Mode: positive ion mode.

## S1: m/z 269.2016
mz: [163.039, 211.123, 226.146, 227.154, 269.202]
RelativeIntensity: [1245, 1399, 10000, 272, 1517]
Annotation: C18H25N2+; most likely C18H24N2 as [M+H]+. No structure assigned. Estimated probability 0.99. RT 4.3 min.
Fragment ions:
- m/z 211.123 C14H15N2+ loss of C4H10
- m/z 226.146 C15H18N2+•
- m/z 269.202 precursor
Ranked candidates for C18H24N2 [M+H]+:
- 4-N-phenyl-1-N,4-N-di(propan-2-yl)benzene-1,4-diamine, CC(C)Nc1ccc(N(c2ccccc2)C(C)C)cc1 0.22
- N-propan-2-yl-4-[4-(propan-2-ylamino)phenyl]aniline, CC(C)Nc1ccc(-c2ccc(NC(C)C)cc2)cc1 0.03
- not listed 0.75

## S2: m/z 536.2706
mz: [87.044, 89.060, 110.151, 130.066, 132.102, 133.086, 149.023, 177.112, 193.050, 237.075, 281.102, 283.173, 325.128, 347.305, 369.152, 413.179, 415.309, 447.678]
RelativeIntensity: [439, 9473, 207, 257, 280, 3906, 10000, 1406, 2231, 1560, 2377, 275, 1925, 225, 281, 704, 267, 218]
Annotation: C24H42NO12+; most likely C24H38O12 as [M+NH4]+. No structure assigned. Class: Benzene and substituted derivatives. Estimated probability 0.99. RT 4.3 min.
Fragment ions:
- m/z 87.044 C4H7O2+
- m/z 89.060 C4H9O2+
- m/z 133.086 C6H13O3+
- m/z 149.023 C8H5O3+
- m/z 177.112 C8H17O4+
- m/z 193.050 C10H9O4+
- m/z 237.075 C12H13O5+
- m/z 281.102 C14H17O6+
Ranked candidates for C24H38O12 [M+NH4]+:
- O=C(O)c1ccccc1C(=O)OCCOCCOCCOCCOCCOCCOCCOCCO (in silico) 0.16
- O=C(OCCOCCOCCOCCO)c1ccccc1C(=O)OCCOCCOCCOCCO 0.03
- not listed 0.81

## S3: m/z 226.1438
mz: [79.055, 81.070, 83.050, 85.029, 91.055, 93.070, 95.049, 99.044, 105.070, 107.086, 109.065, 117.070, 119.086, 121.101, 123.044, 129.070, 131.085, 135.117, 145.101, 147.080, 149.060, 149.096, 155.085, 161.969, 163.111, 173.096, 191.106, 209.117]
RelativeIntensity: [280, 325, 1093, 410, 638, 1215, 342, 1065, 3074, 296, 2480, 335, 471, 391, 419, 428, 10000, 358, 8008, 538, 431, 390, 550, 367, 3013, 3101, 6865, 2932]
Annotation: The ion is C12H20NO3+. Estimated probability 0.99. RT 4.3 min.
Fragment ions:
- m/z 83.050 C5H7O+ loss of C7H13NO2
- m/z 85.029 C4H5O2+ loss of C8H15NO
- m/z 91.055 C7H7+ loss of C5H13NO3
- m/z 93.070 C7H9+ loss of C5H11NO3
- m/z 99.044 C5H7O2+ loss of C7H13NO
- m/z 105.070 C8H9+ loss of C4H11NO3
- m/z 109.065 C7H9O+ loss of C5H11NO2
- m/z 119.086 C9H11+ loss of C3H9NO3
- m/z 123.044 C7H7O2+ loss of C5H13NO
- m/z 129.070 C10H9+ loss of C2H11NO3
- m/z 131.085 C10H11+ loss of C2H9NO3
- m/z 145.101 C11H13+ loss of CH7NO3
- m/z 147.080 C10H11O+ loss of C2H9NO2
- m/z 149.060 C9H9O2+ loss of C3H11NO
- m/z 155.085 C12H11+ loss of H9NO3
- m/z 163.111 C11H15O+ loss of CH5NO2
- m/z 173.096 C12H13O+ loss of 2 H2O + NH3
- m/z 191.106 C12H15O2+ loss of H2O + NH3
- m/z 209.117 C12H17O3+ loss of NH3

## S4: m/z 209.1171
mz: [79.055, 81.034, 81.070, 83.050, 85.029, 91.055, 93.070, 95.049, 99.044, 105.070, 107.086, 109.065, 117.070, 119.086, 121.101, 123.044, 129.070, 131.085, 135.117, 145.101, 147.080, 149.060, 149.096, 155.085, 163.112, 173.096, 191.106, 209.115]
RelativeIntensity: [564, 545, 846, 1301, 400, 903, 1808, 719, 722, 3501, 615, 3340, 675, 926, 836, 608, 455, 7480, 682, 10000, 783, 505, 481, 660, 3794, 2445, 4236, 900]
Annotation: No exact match. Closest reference: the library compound, CCC=Cc1oc(O)c2c1CCC=C2 ([M+H]+ 191.1067), shifted by +18.0106 (+H2O). That gives C12H17O3+. The formula is firmer than the structure. May be an in-source fragment of S3. RT 4.3 min.
Fragment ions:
- m/z 79.055 C6H7+ loss of C6H10O3
- m/z 81.070 C6H9+ loss of C6H8O3
- m/z 83.050 C5H7O+ loss of C7H10O2
- m/z 91.055 C7H7+ loss of C5H10O3
- m/z 93.070 C7H9+ loss of C5H8O3
- m/z 95.049 C6H7O+ loss of C6H10O2
- m/z 105.070 C8H9+ loss of C4H8O3
- m/z 107.086 C8H11+ loss of C4H6O3
- m/z 109.065 C7H9O+ loss of C5H8O2
- m/z 117.070 C9H9+ loss of C3H8O3
- m/z 119.086 C9H11+ loss of C3H6O3
- m/z 121.101 C9H13+ loss of C3H4O3
- m/z 123.044 C7H7O2+ loss of C5H10O
- m/z 129.070 C10H9+ loss of C2H8O3
- m/z 131.085 C10H11+ loss of C2H6O3
- m/z 135.117 C10H15+ loss of C2H2O3
- m/z 145.101 C11H13+ loss of CH2O2 + H2O
- m/z 147.080 C10H11O+ loss of C2H6O2
- m/z 149.060 C9H9O2+ loss of C3H8O
- m/z 149.096 C10H13O+ loss of C2H4O2
- m/z 155.085 C12H11+ loss of 3 H2O
- m/z 163.112 C11H15O+ loss of CH2O2
- m/z 173.096 C12H13O+ loss of 2 H2O
- m/z 191.106 C12H15O2+ loss of H2O
- m/z 209.115 precursor

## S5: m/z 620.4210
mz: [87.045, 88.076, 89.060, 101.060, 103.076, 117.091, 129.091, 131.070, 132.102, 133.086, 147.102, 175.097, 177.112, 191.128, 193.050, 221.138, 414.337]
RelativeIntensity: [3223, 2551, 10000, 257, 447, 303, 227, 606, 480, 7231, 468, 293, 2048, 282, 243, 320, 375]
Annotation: The ion is C28H62NO13+. Estimated probability 0.98. RT 4.4 min.
Fragment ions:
- m/z 87.045 C4H7O2+
- m/z 89.060 C4H9O2+
- m/z 103.076 C5H11O2+
- m/z 131.070 C6H11O3+
- m/z 133.086 C6H13O3+
- m/z 147.102 C7H15O3+
- m/z 177.112 C8H17O4+

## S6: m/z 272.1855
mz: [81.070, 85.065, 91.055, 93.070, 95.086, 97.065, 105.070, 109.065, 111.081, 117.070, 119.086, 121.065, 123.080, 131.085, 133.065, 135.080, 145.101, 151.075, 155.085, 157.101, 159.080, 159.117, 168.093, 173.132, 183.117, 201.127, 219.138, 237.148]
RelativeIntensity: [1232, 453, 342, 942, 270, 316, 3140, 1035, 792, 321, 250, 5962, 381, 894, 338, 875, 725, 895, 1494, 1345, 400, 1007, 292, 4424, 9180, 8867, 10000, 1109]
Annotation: C14H26NO4+; most likely C14H22O4 as [M+NH4]+. No structure assigned. Estimated probability 0.97. RT 4.5 min.
Fragment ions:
- m/z 81.070 C6H9+ loss of C8H17NO4
- m/z 85.065 C5H9O+ loss of C9H17NO3
- m/z 93.070 C7H9+ loss of C7H17NO4
- m/z 105.070 C8H9+ loss of C6H17NO4
- m/z 109.065 C7H9O+ loss of C7H17NO3
- m/z 111.081 C7H11O+ loss of C7H15NO3
- m/z 121.065 C8H9O+ loss of C6H17NO3
- m/z 131.085 C10H11+ loss of C4H15NO4
- m/z 135.080 C9H11O+ loss of C5H15NO3
- m/z 145.101 C11H13+ loss of C3H13NO4
- m/z 155.085 C12H11+ loss of C2H15NO4
- m/z 157.101 C12H13+ loss of C2H13NO4
- m/z 159.080 C11H11O+ loss of C3H15NO3
- m/z 159.117 C12H15+ loss of C2H11NO4
- m/z 173.132 C13H17+ loss of CH9NO4
- m/z 183.117 C14H15+ loss of H11NO4
- m/z 201.127 C14H17O+ loss of H9NO3
- m/z 219.138 C14H19O2+ loss of 2 H2O + NH3
- m/z 237.148 C14H21O3+ loss of H2O + NH3

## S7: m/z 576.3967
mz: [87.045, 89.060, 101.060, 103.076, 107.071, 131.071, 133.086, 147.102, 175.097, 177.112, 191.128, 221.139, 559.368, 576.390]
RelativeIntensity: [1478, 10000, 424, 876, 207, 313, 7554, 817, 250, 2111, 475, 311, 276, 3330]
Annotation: C26H58NO12+; most likely C26H54O12 as [M+NH4]+. No structure assigned. Class: Organooxygen compounds. Estimated probability 0.96. RT 4.4 min.
Fragment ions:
- m/z 87.045 C4H7O2+
- m/z 89.060 C4H9O2+
- m/z 101.060 C5H9O2+
- m/z 103.076 C5H11O2+
- m/z 133.086 C6H13O3+
- m/z 147.102 C7H15O3+
- m/z 177.112 C8H17O4+
- m/z 191.128 C9H19O4+
- m/z 576.390 precursor
Ranked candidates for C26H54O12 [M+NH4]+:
- COCCOCCOCCOCCOCCOCCOCCOCCOCCOCCOCCOC(C)C 0.21
- CCCOCCOCCOCCOCCOCCOCCOCCOCCOCCOCCOCCOC 0.09
- CCCOCCOCCOCCOCC(COCCOCCOCCOC)OCCOCCOCCOC 0.04
- not listed 0.66

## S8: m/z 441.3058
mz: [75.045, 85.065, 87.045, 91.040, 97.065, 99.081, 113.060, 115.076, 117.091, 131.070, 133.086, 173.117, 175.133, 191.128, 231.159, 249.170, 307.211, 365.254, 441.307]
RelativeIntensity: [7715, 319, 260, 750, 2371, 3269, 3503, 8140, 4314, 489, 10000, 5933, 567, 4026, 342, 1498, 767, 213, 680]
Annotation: C21H45O9+; most likely C21H44O9 as [M+H]+. No structure assigned. Class: Organooxygen compounds. Estimated probability 0.98. RT 4.3 min.
Fragment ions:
- m/z 75.045 C3H7O2+
- m/z 91.040 C3H7O3+
- m/z 97.065 C6H9O+
- m/z 99.081 C6H11O+
- m/z 113.060 C6H9O2+
- m/z 115.076 C6H11O2+
- m/z 117.091 C6H13O2+
- m/z 131.070 C6H11O3+
- m/z 133.086 C6H13O3+
- m/z 173.117 C9H17O3+
- m/z 175.133 C9H19O3+
- m/z 191.128 C9H19O4+
- m/z 249.170 C12H25O5+ loss of C9H20O4
- m/z 307.211 C15H31O6+ loss of C6H14O3
- m/z 441.307 precursor

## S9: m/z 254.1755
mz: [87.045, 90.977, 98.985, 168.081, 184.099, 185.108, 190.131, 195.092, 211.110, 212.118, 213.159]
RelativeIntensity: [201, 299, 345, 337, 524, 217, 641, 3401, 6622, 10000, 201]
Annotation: No confident match or formula. RT 4.3 min.

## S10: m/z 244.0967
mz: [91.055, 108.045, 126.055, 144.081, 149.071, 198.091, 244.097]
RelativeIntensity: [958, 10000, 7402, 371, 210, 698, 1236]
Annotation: C14H14NO3+; most likely C14H13NO3 as [M+H]+. No structure assigned. Estimated probability 0.98. RT 4.4 min.
Fragment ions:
- m/z 91.055 C7H7+ loss of C7H7NO3
- m/z 108.045 C6H6NO+ loss of C8H8O2
- m/z 126.055 C6H8NO2+ loss of C8H6O
- m/z 198.091 C13H12NO+ loss of CH2O2
- m/z 244.097 precursor

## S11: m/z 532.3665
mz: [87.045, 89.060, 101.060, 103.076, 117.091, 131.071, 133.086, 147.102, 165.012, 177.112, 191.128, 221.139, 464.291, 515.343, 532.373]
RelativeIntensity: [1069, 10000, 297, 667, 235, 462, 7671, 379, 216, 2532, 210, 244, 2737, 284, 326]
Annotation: C24H54NO11+; most likely C24H50O11 as [M+NH4]+. No structure assigned. Class: Organooxygen compounds. Estimated probability 0.94. RT 4.4 min.
Fragment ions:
- m/z 87.045 C4H7O2+
- m/z 89.060 C4H9O2+
- m/z 103.076 C5H11O2+
- m/z 131.071 C6H11O3+
- m/z 133.086 C6H13O3+
- m/z 177.112 C8H17O4+
- m/z 532.373 precursor
Ranked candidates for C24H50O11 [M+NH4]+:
- CC(CO)OCC(C)OCC(C)OCC(C)OCCOCCOCCOCCOCCOCCO (in silico) 0.08
- CCCCOCCOCCOCCOCCOCCOCCOCCOCCOCCOCCO 0.08
- CCC(C)OCCOCCOCCOCCOCCOCCOCCOCCOCCOCCO 0.04
- not listed 0.80

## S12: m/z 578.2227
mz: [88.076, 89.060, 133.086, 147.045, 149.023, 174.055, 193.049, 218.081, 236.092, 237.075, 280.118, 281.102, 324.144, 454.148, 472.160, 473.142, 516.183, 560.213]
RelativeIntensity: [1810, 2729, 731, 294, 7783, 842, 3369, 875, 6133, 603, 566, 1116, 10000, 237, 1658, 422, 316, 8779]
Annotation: The ion is C28H36NO12+. Estimated probability 0.99. RT 4.4 min.
Fragment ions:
- m/z 88.076 C4H10NO+
- m/z 89.060 C4H9O2+
- m/z 133.086 C6H13O3+
- m/z 149.023 C8H5O3+
- m/z 174.055 C10H8NO2+
- m/z 193.049 C10H9O4+
- m/z 218.081 C12H12NO3+
- m/z 236.092 C12H14NO4+
- m/z 237.075 C12H13O5+
- m/z 280.118 C14H18NO5+
- m/z 281.102 C14H17O6+
- m/z 324.144 C16H22NO6+
- m/z 472.160 C24H26NO9+ loss of C4H10O3
- m/z 473.142 C24H25O10+ loss of C4H11NO2
- m/z 560.213 C28H34NO11+ loss of H2O

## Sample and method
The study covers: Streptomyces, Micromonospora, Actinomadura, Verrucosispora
Acquired on: Q Exactive
Strain: PTE-017
Time: 7 days
Extract: ethyl acetate
Material: bacterial culture crude extract
Medium: medium A1
Method: Q Exactive, C18, positive mode
Data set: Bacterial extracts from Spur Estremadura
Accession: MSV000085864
